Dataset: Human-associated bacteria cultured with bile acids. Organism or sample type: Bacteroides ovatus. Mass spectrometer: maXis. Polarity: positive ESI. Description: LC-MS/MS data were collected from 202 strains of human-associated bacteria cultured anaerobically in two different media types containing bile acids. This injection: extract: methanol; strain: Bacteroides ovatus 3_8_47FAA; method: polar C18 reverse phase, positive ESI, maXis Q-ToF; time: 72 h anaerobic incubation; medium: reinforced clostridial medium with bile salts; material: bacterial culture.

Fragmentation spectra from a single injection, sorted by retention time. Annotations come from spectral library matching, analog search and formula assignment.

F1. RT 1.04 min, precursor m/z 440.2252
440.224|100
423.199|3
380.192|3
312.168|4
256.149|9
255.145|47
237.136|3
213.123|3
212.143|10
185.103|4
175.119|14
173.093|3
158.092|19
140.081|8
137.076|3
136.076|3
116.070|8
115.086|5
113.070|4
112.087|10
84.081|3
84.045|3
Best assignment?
C18H30N7O6+; most likely C18H29N7O6 as [M+H]+. No structure assigned. Estimated probability 0.90.
Fragment ions: 84.045 C4H6NO+; 84.081 C5H10N+; 112.087 C5H10N3+; 113.070 C5H9N2O+; 115.086 C5H11N2O+; 116.070 C5H10NO2+; 136.076 C8H10NO+; 140.081 C6H10N3O+; 158.092 C6H12N3O2+; 173.093 C7H13N2O3+; 175.119 C6H15N4O2+; 185.103 C7H13N4O2+; 213.123 C10H17N2O3+; 255.145 C11H19N4O3+; 380.192 C17H26N5O5+ (loss of CH4N2O); 423.199 C18H27N6O6+ (loss of NH3); 440.224 C18H30N7O6+ precursor
Candidates for C18H29N7O6 [M+H]+, with the chance of each: 0.16 N=C(N)NCCCC(NC(=O)C1CCCN1C(=O)CNC(=O)C1CCC(=O)N1)C(=O)O (in silico); 0.84 none of these

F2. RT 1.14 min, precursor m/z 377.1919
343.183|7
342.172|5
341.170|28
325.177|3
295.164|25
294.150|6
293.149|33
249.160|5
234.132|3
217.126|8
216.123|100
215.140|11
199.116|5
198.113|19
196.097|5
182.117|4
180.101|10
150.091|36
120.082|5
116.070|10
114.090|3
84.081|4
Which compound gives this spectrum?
C16H29N2O8+; most likely C16H28N2O8 as [M+H]+. No structure assigned. Estimated probability 0.96.
Fragment ions: 116.070 C5H10NO2+; 120.082 C8H10N+; 150.091 C9H12NO+; 180.101 C10H14NO2+; 196.097 C10H14NO3+; 198.113 C10H16NO3+; 215.140 C10H19N2O3+; 216.123 C10H18NO4+; 249.160 C14H21N2O2+; 293.149 C15H21N2O4+ (loss of CH8O4); 295.164 C15H23N2O4+ (loss of CH6O4); 341.170 C16H25N2O6+ (loss of 2 H2O)
Candidates for C16H28N2O8 [M+H]+, with the chance of each: 0.14 CC(C)C(NCC(=O)C(O)C(O)C(O)CO)C(=O)N1CCCC1C(=O)O (in silico); 0.86 none of these

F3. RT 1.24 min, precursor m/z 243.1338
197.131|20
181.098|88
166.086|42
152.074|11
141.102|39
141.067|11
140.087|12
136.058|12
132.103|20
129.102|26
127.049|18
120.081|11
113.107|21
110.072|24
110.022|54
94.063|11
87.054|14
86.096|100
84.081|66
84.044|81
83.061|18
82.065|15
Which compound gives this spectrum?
C11H19N2O4+; most likely C11H18N2O4 as [M+H]+. No structure assigned. Estimated probability 0.75.
Fragment ions: 82.065 C5H8N+; 83.061 C4H7N2+; 84.044 C4H6NO+; 84.081 C5H10N+; 86.096 C5H12N+; 110.022 C5H4NO2+; 113.107 C6H13N2+; 120.081 C8H10N+; 127.049 C5H7N2O2+; 129.102 C6H13N2O+; 132.103 C6H14NO2+; 141.067 C6H9N2O2+; 141.102 C7H13N2O+; 166.086 C9H12NO2+ (loss of C2H7NO2); 181.098 C9H13N2O2+ (loss of C2H6O2)
Candidates, with the chance of each: 0.14 Pyroglutamylleucine, CC(C)CC(NC(=O)C1CCC(=O)N1)C(=O)O as [M+H]+; 0.04 PyroglutamylIsoleucine, CCC(C)C(NC(=O)C1CCC(=O)N1)C(=O)O as [M+H]+; 0.03 gamma-Glutamylleucine, CC(C)CC(NC(=O)CCC(N)C(=O)O)C(=O)O as [M+H-H2O]+; 0.79 none of these

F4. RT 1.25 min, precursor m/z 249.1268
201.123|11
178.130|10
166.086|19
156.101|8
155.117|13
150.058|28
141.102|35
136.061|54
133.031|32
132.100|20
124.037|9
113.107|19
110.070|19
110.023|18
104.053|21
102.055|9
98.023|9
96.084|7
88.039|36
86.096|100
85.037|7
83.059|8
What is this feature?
Ion formula C10H21N2O3S+; adduct and structure open. Estimated probability 0.97.
Fragment ions: 86.096 C5H12N+; 88.039 C3H6NO2+; 98.023 C4H4NO2+; 102.055 C4H8NO2+; 104.053 C4H10NS+; 110.023 C5H4NO2+; 113.107 C6H13N2+; 133.031 C5H9O2S+; 141.102 C7H13N2O+; 150.058 C5H12NO2S+ (loss of C5H9NO); 155.117 C8H15N2O+ (loss of C2H6O2S); 156.101 C8H14NO2+ (loss of C2H7NOS); 166.086 C9H12NO2+ (loss of CH9NOS); 201.123 C9H17N2O3+ (loss of CH4S)

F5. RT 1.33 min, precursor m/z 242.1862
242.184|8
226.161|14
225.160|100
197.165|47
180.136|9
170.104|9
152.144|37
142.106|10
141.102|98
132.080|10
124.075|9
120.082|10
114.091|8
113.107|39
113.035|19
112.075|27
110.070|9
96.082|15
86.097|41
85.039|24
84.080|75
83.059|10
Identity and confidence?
C12H24N3O2+; most likely C12H23N3O2 as [M+H]+. No structure assigned. Estimated probability 0.84.
Fragment ions: 83.059 C4H7N2+; 84.080 C5H10N+; 85.039 C3H5N2O+; 86.097 C5H12N+; 96.082 C6H10N+; 110.070 C5H8N3+; 112.075 C6H10NO+; 113.035 C4H5N2O2+; 113.107 C6H13N2+; 114.091 C6H12NO+; 120.082 C8H10N+; 124.075 C7H10NO+; 132.080 C9H10N+; 141.102 C7H13N2O+; 152.144 C10H18N+ (loss of C2H6N2O2); 197.165 C11H21N2O+ (loss of CH3NO); 225.160 C12H21N2O2+ (loss of NH3); 242.184 C12H24N3O2+ precursor
Candidates for C12H23N3O2 [M+H]+, with the chance of each: 0.27 3-(4-aminobutyl)-6-(2-methylpropyl)piperazine-2,5-dione, CC(C)CC1NC(=O)C(CCCCN)NC1=O; 0.08 3-(4-aminobutyl)-6-[(2S)-butan-2-yl]piperazine-2,5-dione, CCC(C)C1NC(=O)C(CCCCN)NC1=O (in silico); 0.65 none of these

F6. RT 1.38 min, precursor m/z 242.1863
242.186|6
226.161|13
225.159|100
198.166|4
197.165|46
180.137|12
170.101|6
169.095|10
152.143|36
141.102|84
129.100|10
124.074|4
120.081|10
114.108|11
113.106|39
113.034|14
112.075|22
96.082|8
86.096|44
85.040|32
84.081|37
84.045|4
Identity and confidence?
C12H24N3O2+; most likely C12H23N3O2 as [M+H]+. No structure assigned. Estimated probability 0.72.
Fragment ions: 84.045 C4H6NO+; 84.081 C5H10N+; 85.040 C3H5N2O+; 86.096 C5H12N+; 96.082 C6H10N+; 112.075 C6H10NO+; 113.034 C4H5N2O2+; 113.106 C6H13N2+; 120.081 C8H10N+; 141.102 C7H13N2O+; 152.143 C10H18N+ (loss of C2H6N2O2); 180.137 C11H18NO+ (loss of CH6N2O); 197.165 C11H21N2O+ (loss of CH3NO); 225.159 C12H21N2O2+ (loss of NH3); 242.186 C12H24N3O2+ precursor
Candidates for C12H23N3O2 [M+H]+, with the chance of each: 0.40 3-(4-aminobutyl)-6-(2-methylpropyl)piperazine-2,5-dione, CC(C)CC1NC(=O)C(CCCCN)NC1=O; 0.10 3-(4-aminobutyl)-6-[(2S)-butan-2-yl]piperazine-2,5-dione, CCC(C)C1NC(=O)C(CCCCN)NC1=O (in silico); 0.50 none of these

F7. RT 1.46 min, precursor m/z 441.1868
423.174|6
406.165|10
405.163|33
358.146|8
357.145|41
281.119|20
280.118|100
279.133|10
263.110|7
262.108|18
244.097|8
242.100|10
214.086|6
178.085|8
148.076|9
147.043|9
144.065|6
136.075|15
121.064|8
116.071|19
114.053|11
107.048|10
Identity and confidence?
C20H29N2O9+; most likely C20H28N2O9 as [M+H]+. No structure assigned. Estimated probability 0.95.
Fragment ions: 107.048 C7H7O+; 116.071 C5H10NO2+; 121.064 C8H9O+; 136.075 C8H10NO+; 144.065 C6H10NO3+; 147.043 C9H7O2+; 148.076 C9H10NO+; 178.085 C10H12NO2+; 214.086 C13H12NO2+; 242.100 C11H16NO5+; 244.097 C14H14NO3+; 262.108 C14H16NO4+; 279.133 C14H19N2O4+; 280.118 C14H18NO5+; 357.145 C19H21N2O5+ (loss of CH8O4); 405.163 C20H25N2O7+ (loss of 2 H2O); 423.174 C20H27N2O8+ (loss of H2O)
Candidates for C20H28N2O9 [M+H]+, with the chance of each: 0.07 O=C(CNC(Cc1ccc(O)cc1)C(=O)N1CCCC1C(=O)O)C(O)C(O)C(O)CO (in silico); 0.06 O=C(O)C1CCCN1C(=O)C(Cc1ccc(O)cc1)NCC1(O)OC(CO)C(O)C1O (in silico); 0.87 none of these

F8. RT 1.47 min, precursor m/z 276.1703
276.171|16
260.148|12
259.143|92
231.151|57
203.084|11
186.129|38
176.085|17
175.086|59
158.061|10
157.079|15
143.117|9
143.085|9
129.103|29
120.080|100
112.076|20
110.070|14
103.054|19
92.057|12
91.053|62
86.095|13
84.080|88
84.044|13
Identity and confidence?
Ion formula C15H22N3O2+; adduct and structure open. Estimated probability 1.00.
Fragment ions: 84.044 C4H6NO+; 84.080 C5H10N+; 86.095 C5H12N+; 91.053 C7H7+; 103.054 C8H7+; 110.070 C5H8N3+; 112.076 C6H10NO+; 120.080 C8H10N+; 129.103 C6H13N2O+; 143.085 C11H11+; 143.117 C7H15N2O+; 158.061 C10H8NO+; 175.086 C10H11N2O+; 186.129 C13H16N+ (loss of C2H6N2O2); 231.151 C14H19N2O+ (loss of CH3NO); 259.143 C15H19N2O2+ (loss of NH3); 276.171 C15H22N3O2+ precursor
Candidates for C15H21N3O2 [M+H]+, with the chance of each: 0.41 3-(4-aminobutyl)-6-benzylpiperazine-2,5-dione, NCCCCC1NC(=O)C(Cc2ccccc2)NC1=O; 0.59 none of these

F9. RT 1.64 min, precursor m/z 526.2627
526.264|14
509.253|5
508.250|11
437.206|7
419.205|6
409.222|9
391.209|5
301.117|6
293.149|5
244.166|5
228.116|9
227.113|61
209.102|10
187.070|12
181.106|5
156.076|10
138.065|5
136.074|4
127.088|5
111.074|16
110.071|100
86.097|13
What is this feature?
C22H36N7O8+; most likely C22H35N7O8 as [M+H]+. No structure assigned. Estimated probability 0.95.
Fragment ions: 86.097 C5H12N+; 110.071 C5H8N3+; 138.065 C6H8N3O+; 156.076 C6H10N3O2+; 181.106 C7H17O5+; 244.166 C11H22N3O3+; 293.149 C15H21N2O4+; 301.117 C16H17N2O4+; 419.205 C19H27N6O5+; 508.250 C22H34N7O7+ (loss of H2O); 526.264 C22H36N7O8+ precursor
Candidates for C22H35N7O8 [M+H]+, with the chance of each: 0.14 CCC(C)C(NC(=O)CNC(=O)C(N)CCC(=O)O)C(=O)NC(Cc1cnc[nH]1)C(=O)NC(C)C(=O)O (in silico); 0.08 CC(C)CC(NC(=O)CNC(=O)C(N)CCC(=O)O)C(=O)NC(Cc1cnc[nH]1)C(=O)NC(C)C(=O)O; 0.78 none of these

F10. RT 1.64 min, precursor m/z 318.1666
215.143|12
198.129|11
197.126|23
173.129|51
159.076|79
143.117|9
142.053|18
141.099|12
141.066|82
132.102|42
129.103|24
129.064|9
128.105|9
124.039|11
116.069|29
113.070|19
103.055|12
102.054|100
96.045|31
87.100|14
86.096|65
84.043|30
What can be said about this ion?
C13H24N3O6+; most likely C13H23N3O6 as [M+H]+. No structure assigned. Likely class: Carboxylic acids and derivatives. Estimated probability 0.96.
Fragment ions: 84.043 C4H6NO+; 86.096 C5H12N+; 96.045 C5H6NO+; 102.054 C4H8NO2+; 113.070 C5H9N2O+; 124.039 C6H6NO2+; 129.103 C6H13N2O+; 132.102 C6H14NO2+; 141.066 C6H9N2O2+; 143.117 C7H15N2O+; 159.076 C6H11N2O3+; 173.129 C8H17N2O2+
Candidates for C13H23N3O6 [M+H]+, with the chance of each: 0.11 Gly-Glu-Leu, CC(C)CC(NC(=O)C(CCC(=O)O)NC(=O)CN)C(=O)O; 0.08 Gly-Glu-Ile, CCC(C)C(NC(=O)C(CCC(=O)O)NC(=O)CN)C(=O)O; 0.81 none of these

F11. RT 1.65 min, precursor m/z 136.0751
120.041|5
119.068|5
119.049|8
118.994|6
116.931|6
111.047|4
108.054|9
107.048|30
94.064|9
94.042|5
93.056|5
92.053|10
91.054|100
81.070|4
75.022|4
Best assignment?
Ion formula C8H10NO+; adduct and structure open. Estimated probability 1.00.
Fragment ions: 81.070 C6H9+ (loss of C2HNO); 91.054 C7H7+ (loss of CH3NO); 94.064 C6H8N+ (loss of C2H2O); 107.048 C7H7O+ (loss of CH3N); 119.049 C8H7O+ (loss of NH3)

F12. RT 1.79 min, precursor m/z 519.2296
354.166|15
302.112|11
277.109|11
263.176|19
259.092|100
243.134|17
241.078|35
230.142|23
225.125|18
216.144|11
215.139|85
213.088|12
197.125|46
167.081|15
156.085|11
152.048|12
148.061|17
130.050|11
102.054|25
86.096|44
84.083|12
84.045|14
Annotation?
C21H35N4O11+; most likely C21H34N4O11 as [M+H]+. No structure assigned. Estimated probability 0.92.
Fragment ions: 84.045 C4H6NO+; 86.096 C5H12N+; 102.054 C4H8NO2+; 130.050 C5H8NO3+; 148.061 C5H10NO4+; 152.048 C11H6N+; 167.081 C8H11N2O2+; 197.125 C5H17N4O4+; 213.088 C9H13N2O4+; 215.139 C10H19N2O3+; 225.125 C11H17N2O3+; 241.078 C5H13N4O7+; 243.134 C11H19N2O4+; 259.092 C10H15N2O6+; 263.176 C15H23N2O2+; 277.109 C16H13N4O+; 354.166 C16H24N3O6+
Candidates for C21H34N4O11 [M+H]+, with the chance of each: 0.09 CC(C)CC(NC(=O)C(N)CCC(=O)O)C(=O)NC(CCC(=O)O)C(=O)NC(CCC(=O)O)C(=O)O (in silico); 0.04 CCC(C)C(NC(=O)C(N)CCC(=O)O)C(=O)NC(CCC(=O)O)C(=O)NC(CCC(=O)O)C(=O)O (in silico); 0.87 none of these

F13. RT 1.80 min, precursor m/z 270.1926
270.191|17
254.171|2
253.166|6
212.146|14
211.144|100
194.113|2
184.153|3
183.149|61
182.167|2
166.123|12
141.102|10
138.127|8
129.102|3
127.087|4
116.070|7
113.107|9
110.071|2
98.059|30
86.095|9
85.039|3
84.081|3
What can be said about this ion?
C12H24N5O2+; most likely C12H23N5O2 as [M+H]+. No structure assigned. Estimated probability 0.96.
Fragment ions: 86.095 C5H12N+; 98.059 C5H8NO+; 113.107 C6H13N2+; 116.070 C5H10NO2+; 127.087 C6H11N2O+; 138.127 C9H16N+; 141.102 C7H13N2O+; 166.123 C10H16NO+; 183.149 C10H19N2O+ (loss of C2H5N3O); 211.144 C11H19N2O2+ (loss of CH5N3); 253.166 C12H21N4O2+ (loss of NH3); 270.191 C12H24N5O2+ precursor
Candidates for C12H23N5O2 [M+H]+, with the chance of each: 0.44 cyclo(L-Leu-Arg), CC(C)CC1NC(=O)C(CCCNC(=N)N)NC1=O; 0.07 CCC(C)C1NC(=O)C(CCCNC(=N)N)NC1=O (in silico); 0.49 none of these

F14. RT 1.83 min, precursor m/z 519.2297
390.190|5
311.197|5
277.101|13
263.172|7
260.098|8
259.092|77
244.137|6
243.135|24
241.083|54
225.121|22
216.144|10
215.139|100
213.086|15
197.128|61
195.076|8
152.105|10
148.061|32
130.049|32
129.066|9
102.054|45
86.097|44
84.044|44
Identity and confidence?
C21H35N4O11+; most likely C21H34N4O11 as [M+H]+. No structure assigned. Likely class: Polypeptides. Estimated probability 0.98.
Fragment ions: 84.044 C4H6NO+; 86.097 C5H12N+; 102.054 C4H8NO2+; 129.066 C5H9N2O2+; 130.049 C5H8NO3+; 148.061 C5H10NO4+; 195.076 C9H11N2O3+; 197.128 C10H17N2O2+; 213.086 C9H13N2O4+; 215.139 C10H19N2O3+; 225.121 C11H17N2O3+; 241.083 C10H13N2O5+; 243.135 C11H19N2O4+; 259.092 C10H15N2O6+; 263.172 C10H23N4O4+; 277.101 C10H17N2O7+; 311.197 C16H27N2O4+
Candidates for C21H34N4O11 [M+H]+, with the chance of each: 0.15 CC(C)CC(NC(=O)C(N)CCC(=O)O)C(=O)NC(CCC(=O)O)C(=O)NC(CCC(=O)O)C(=O)O (in silico); 0.85 none of these

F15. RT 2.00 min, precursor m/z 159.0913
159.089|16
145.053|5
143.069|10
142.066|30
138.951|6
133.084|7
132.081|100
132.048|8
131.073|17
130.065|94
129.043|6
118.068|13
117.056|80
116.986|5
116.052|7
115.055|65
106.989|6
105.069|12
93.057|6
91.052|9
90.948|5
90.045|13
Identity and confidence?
C10H11N2+; most likely C10H10N2 as [M+H]+. No structure assigned. Estimated probability 0.92.
Fragment ions: 105.069 C8H9+ (loss of C2H2N2); 115.055 C9H7+ (loss of CH4N2); 129.043 C8H5N2+ (loss of C2H6); 130.065 C9H8N+ (loss of CH3N); 132.081 C9H10N+ (loss of HCN); 142.066 C10H8N+ (loss of NH3)
Candidates for C10H10N2 [M+H]+, with the chance of each: 0.39 1,2,3,4-tetrahydropyrrolo[2,3-b]indole, c1ccc2c3c([nH]c2c1)NCC3; 0.10 3-(aziridin-2-yl)-1H-indole, c1ccc2c(C3CN3)c[nH]c2c1; 0.06 2-(1H-indol-3-yl)ethanimine, N=CCc1c[nH]c2ccccc12; 0.45 none of these

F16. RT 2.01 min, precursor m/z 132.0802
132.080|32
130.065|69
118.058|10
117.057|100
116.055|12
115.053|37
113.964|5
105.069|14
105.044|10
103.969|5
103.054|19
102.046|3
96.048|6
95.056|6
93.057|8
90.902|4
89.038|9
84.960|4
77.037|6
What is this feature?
Ion formula C9H10N+; adduct and structure open. May be an in-source fragment. Estimated probability 1.00.
Fragment ions: 89.038 C7H5+ (loss of C2H5N); 103.054 C8H7+ (loss of CH3N); 105.069 C8H9+ (loss of HCN); 115.053 C9H7+ (loss of NH3); 132.080 C9H10N+ precursor

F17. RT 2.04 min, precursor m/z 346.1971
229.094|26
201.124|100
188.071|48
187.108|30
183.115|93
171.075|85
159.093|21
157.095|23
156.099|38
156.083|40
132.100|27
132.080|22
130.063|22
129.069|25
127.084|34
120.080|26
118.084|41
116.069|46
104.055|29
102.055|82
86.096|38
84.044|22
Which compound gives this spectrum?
C15H28N3O6+; most likely C15H27N3O6 as [M+H]+. No structure assigned. Estimated probability 0.91.
Fragment ions: 84.044 C4H6NO+; 86.096 C5H12N+; 102.055 C4H8NO2+; 116.069 C5H10NO2+; 120.080 C8H10N+; 129.069 C10H9+; 132.080 C9H10N+; 159.093 C10H11N2+; 171.075 C7H11N2O3+; 187.108 C8H15N2O3+; 188.071 C11H10NO2+; 201.124 C9H17N2O3+

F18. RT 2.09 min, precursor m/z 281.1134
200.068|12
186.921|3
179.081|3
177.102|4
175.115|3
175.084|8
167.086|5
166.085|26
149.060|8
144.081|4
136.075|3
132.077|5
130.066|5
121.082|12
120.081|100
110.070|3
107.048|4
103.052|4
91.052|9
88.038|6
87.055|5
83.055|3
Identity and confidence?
Formula C13H16N2O5, ion [M+H]+. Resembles Asp-Phe (NC(CC(=O)O)C(=O)NC(Cc1ccccc1)C(=O)O) but not peak for peak; possibly an isomer.
Fragment ions: 88.038 C3H6NO2+; 107.048 C7H7O+; 120.081 C8H10N+; 130.066 C9H8N+; 144.081 C10H10N+; 149.060 C9H9O2+; 166.085 C9H12NO2+

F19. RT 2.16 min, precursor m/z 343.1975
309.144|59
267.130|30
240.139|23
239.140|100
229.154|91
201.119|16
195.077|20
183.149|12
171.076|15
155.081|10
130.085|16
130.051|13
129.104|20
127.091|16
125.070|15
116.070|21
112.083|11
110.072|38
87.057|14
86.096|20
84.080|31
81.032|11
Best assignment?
C15H27N4O5+; most likely C15H26N4O5 as [M+H]+. No structure assigned. Estimated probability 0.91.
Fragment ions: 81.032 C5H5O+; 84.080 C5H10N+; 86.096 C5H12N+; 110.072 C5H8N3+; 116.070 C5H10NO2+; 125.070 C6H9N2O+; 130.085 C6H12NO2+; 155.081 C7H11N2O2+; 171.076 C7H11N2O3+; 183.149 C10H19N2O+; 195.077 C9H11N2O3+; 229.154 C11H21N2O3+; 239.140 C12H19N2O3+

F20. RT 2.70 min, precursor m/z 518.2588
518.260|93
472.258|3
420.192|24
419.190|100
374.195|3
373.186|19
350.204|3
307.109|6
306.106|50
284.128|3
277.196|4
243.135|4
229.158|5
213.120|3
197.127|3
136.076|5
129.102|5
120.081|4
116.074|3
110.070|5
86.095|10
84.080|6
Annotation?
C23H37N5NaO7+; most likely C23H37N5O7 as [M+Na]+. No structure assigned. Estimated probability 0.97.
Fragment ions: 84.080 C5H10N+; 120.081 C8H10N+; 129.102 C6H13N2O+; 136.076 C8H10NO+; 229.158 C16H21O+; 518.260 C23H37N5NaO7+ precursor

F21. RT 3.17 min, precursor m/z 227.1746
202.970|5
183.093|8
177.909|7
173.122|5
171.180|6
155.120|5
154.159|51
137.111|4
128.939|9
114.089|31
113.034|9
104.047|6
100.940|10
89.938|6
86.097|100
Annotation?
Ion formula C12H23N2O2+; adduct and structure open. Estimated probability 0.95.
Fragment ions: 86.097 C5H12N+; 113.034 C4H5N2O2+; 154.159 C10H20N+ (loss of C2H3NO2)
Candidates for C12H22N2O2 [M+H]+, with the chance of each: 0.09 Cyclo(L-leucyl-leucyl), CC(C)CC1NC(=O)C(CC(C)C)NC1=O; 0.06 Cyclo-(Leu-Ile), CCC(C)C1N=C(O)C(CC(C)C)N=C1O; 0.85 none of these

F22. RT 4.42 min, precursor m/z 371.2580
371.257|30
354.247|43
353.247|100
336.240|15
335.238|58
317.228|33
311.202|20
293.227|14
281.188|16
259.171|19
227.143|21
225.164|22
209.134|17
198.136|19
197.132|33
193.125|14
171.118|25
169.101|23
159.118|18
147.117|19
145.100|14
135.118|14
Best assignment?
Ion formula C24H35O3+; adduct and structure open. May be an in-source fragment. Estimated probability 1.00.
Fragment ions: 135.118 C10H15+; 145.100 C11H13+; 147.117 C11H15+; 159.118 C12H15+; 169.101 C13H13+; 197.132 C15H17+; 209.134 C16H17+; 225.164 C17H21+; 227.143 C16H19O+; 259.171 C17H23O2+; 281.188 C20H25O+ (loss of C4H10O2); 293.227 C22H29+ (loss of C2H6O3); 317.228 C24H29+ (loss of 3 H2O); 335.238 C24H31O+ (loss of 2 H2O); 353.247 C24H33O2+ (loss of H2O); 371.257 C24H35O3+ precursor

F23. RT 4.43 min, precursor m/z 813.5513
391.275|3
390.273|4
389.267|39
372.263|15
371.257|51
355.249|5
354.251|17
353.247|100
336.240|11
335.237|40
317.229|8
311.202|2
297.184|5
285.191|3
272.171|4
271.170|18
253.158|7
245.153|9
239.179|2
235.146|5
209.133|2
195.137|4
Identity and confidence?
Ion formula C48H77O10+; adduct and structure open. Likely class: Steroids and steroid derivatives. Estimated probability 1.00.
Fragment ions: 235.146 C18H19+; 245.153 C16H21O2+; 253.158 C18H21O+; 271.170 C18H23O2+; 297.184 C20H25O2+; 335.237 C24H31O+; 353.247 C24H33O2+; 355.249 C20H35O5+; 371.257 C24H35O3+; 389.267 C24H37O4+

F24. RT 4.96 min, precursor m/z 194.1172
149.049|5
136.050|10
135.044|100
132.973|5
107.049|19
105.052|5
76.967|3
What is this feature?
Ion formula C11H16NO2+; adduct and structure open. Estimated probability 0.99.
Fragment ions: 107.049 C7H7O+ (loss of C4H9NO); 135.044 C8H7O2+ (loss of C3H9N)

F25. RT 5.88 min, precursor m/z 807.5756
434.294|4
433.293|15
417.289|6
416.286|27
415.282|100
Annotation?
Ion formula C48H80NaO8+; adduct and structure open. Likely class: Steroids and steroid derivatives. Estimated probability 0.97.

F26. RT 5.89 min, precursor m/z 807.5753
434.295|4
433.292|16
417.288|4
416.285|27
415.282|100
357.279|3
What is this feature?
Ion formula C48H80NaO8+; adduct and structure open. Estimated probability 0.97.

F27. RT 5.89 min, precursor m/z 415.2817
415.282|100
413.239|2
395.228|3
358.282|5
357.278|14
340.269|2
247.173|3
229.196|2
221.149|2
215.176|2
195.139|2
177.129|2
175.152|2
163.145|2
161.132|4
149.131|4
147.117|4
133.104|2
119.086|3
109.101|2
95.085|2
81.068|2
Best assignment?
Tentative: ChenoDeoxyCholic acid (C24H40O4, [M+Na]+), C1CC(O)CC2CC(O)C3C(CCC4(C)C(C(C)CCC(=O)O)CCC34)C12C, or a close isomer. Alternative with the same formula: Deoxycholic acid (CC(CCC(=O)O)C1CCC2C3CCC4CC(O)CCC4(C)C3CC(O)C12C). Co-elutes with F25, which gives this ion as a fragment: possibly formed in the source.
Fragment ions: 95.085 C7H11+; 109.101 C8H13+; 119.086 C9H11+; 147.117 C11H15+; 149.131 C11H17+; 161.132 C12H17+; 195.139 C12H19O2+; 221.149 C12H22NaO2+; 229.196 C17H25+; 415.282 C24H40NaO4+ precursor

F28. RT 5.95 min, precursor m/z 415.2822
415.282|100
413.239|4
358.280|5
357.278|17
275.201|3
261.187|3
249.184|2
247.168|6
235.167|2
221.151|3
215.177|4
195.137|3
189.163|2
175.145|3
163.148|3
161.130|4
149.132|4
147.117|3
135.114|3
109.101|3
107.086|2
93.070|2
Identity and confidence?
Ion formula C24H40NaO4+; adduct and structure open. Likely class: Steroids and steroid derivatives. Estimated probability 1.00.
Fragment ions: 93.070 C7H9+; 107.086 C8H11+; 109.101 C8H13+; 147.117 C11H15+; 149.132 C11H17+; 163.148 C12H19+; 189.163 C14H21+; 221.151 C12H22NaO2+; 275.201 C18H27O2+; 415.282 C24H40NaO4+ precursor
